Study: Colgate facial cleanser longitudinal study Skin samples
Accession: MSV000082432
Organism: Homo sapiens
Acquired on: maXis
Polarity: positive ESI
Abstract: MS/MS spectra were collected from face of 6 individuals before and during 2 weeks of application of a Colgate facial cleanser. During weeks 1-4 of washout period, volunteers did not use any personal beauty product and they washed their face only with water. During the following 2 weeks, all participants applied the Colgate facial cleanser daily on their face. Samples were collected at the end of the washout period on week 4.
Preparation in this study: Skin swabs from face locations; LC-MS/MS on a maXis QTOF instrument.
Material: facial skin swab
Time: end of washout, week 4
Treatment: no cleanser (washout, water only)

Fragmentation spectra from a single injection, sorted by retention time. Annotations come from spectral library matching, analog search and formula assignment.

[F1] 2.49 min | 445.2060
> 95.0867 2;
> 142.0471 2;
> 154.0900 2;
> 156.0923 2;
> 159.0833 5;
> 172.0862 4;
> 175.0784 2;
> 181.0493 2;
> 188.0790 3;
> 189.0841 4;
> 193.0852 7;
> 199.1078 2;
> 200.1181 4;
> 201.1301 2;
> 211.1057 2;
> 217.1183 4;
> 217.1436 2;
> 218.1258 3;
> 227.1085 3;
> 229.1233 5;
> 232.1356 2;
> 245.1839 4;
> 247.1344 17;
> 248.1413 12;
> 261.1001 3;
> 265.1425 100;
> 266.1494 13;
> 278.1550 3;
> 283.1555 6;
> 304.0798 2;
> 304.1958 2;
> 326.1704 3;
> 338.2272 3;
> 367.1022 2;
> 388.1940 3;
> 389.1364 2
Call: [M+H]+ of C21H32O10; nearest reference C1C(OC2OC(CO)C(O)C(O)C2O)CC2(C)OCC1(C)C2(O)C=CC(C)=CC(=O)O, or a close isomer. Compound class: Lipids and lipid-like molecules > Prenol lipids.
Peaks:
  265.1425: C15H21O4+
  247.1344: C15H19O3+
  229.1233: C15H17O2+
  193.0852: C11H13O3+

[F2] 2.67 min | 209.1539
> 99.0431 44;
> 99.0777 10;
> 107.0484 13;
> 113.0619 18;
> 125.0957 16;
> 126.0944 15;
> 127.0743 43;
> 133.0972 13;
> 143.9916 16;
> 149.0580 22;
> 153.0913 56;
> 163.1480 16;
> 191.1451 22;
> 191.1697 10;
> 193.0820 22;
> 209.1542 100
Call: Composition C13H21O2+; not identified further. Estimated probability 0.92.
Peaks:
  209.1542: C13H21O2+ precursor
  163.1480: C12H19+ (CH2O2 lost)
  153.0913: C9H13O2+ (C4H8 lost)
  127.0743: C7H11O2+ (C6H10 lost)
  125.0957: C8H13O+ (C5H8O lost)
  107.0484: C7H7O+
  99.0431: C5H7O2+

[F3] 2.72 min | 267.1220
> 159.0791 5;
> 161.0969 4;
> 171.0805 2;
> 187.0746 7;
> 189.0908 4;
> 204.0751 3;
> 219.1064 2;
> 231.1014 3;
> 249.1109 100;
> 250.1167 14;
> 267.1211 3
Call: Composition C14H19O5+; not identified further. Estimated probability 1.00.
Peaks:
  267.1211: C14H19O5+ precursor
  249.1109: C14H17O4+ (H2O lost)
  189.0908: C12H13O2+ (C2H6O3 lost)
  187.0746: C12H11O2+ (C2H8O3 lost)
  159.0791: C11H11O+
